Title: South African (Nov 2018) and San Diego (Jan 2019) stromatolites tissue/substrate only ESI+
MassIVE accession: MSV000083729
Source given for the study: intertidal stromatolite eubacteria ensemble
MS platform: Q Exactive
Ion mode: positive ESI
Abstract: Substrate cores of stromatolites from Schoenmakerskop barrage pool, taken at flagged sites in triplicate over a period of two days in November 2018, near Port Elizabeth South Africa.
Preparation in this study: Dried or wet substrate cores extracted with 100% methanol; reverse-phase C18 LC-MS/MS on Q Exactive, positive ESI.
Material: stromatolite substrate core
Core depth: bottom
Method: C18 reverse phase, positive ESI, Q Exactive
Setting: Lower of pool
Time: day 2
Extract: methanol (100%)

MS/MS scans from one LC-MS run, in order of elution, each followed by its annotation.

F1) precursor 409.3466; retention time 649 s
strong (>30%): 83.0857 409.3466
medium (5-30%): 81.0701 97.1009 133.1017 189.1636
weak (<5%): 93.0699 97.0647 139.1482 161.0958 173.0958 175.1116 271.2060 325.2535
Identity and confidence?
Composition C29H45O+; not identified further. Class: Steroids and steroid derivatives.

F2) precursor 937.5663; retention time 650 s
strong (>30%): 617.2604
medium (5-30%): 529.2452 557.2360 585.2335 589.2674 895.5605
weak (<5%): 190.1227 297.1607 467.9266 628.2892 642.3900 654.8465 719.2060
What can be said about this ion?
No confident match or formula.

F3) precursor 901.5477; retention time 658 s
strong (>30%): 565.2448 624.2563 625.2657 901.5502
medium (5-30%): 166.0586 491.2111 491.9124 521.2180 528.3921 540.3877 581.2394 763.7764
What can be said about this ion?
No annotation.

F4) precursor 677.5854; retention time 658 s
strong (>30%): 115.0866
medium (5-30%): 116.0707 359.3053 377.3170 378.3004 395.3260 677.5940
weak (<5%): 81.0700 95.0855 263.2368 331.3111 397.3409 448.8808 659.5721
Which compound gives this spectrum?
Ion C41H77N2O5+, likely [M+H]+ of C41H76N2O5; structure open. Class: Carboxylic acids and derivatives.
Ranked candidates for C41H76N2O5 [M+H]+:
  CCCCCCCCC=CCCCCCCCC(=O)OC(C=CCCCCCCCC)CCCCCCC(=O)NC(CCCN)C(=O)O, p=6%
  CCCCCCCCC=CCCCCCCCC(=O)OC(CCCCCC=CCCCCCCCC)CC(=O)NC(CCCN)C(=O)O (in silico), p=5%
  something else, p=89%

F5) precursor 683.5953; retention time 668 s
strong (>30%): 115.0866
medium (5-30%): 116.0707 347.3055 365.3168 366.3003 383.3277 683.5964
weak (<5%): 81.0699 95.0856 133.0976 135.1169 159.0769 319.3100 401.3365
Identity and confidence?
Ion C40H79N2O6+, likely [M+H]+ of C40H78N2O6; structure open. Class: Carboxylic acids and derivatives.

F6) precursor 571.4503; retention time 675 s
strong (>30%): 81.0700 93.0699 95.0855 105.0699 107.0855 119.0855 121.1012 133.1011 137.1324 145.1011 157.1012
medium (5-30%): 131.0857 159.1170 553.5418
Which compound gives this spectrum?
Ion C40H59O2+, likely [M+H]+ of C40H58O2; structure open. Class: Prenol lipids.

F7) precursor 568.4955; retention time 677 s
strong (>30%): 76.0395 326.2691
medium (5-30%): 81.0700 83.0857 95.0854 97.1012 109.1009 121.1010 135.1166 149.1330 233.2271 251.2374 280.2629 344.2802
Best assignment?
Main product ions: 344.2802 C19H38NO4+, 326.2691 C19H36NO3+, 121.1010 C9H13+, 97.1012 C7H13+, 95.0854 C7H11+, 76.0395 C2H6NO2+. Ion C34H66NO5+, likely [M+H]+ of C34H65NO5; structure open. Class: Carboxylic acids and derivatives.
Ranked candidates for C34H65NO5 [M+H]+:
  CC(C)CCCCCCCCCCCC(=O)OC(CCCCCCCCCCCC(C)C)CC(=O)NCC(=O)O, p=48%
  something else, p=52%

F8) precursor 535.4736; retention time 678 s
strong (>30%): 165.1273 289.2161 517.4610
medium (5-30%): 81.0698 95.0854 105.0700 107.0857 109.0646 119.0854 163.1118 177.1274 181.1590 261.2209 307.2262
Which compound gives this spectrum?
The ion is best explained as C34H63O4+.
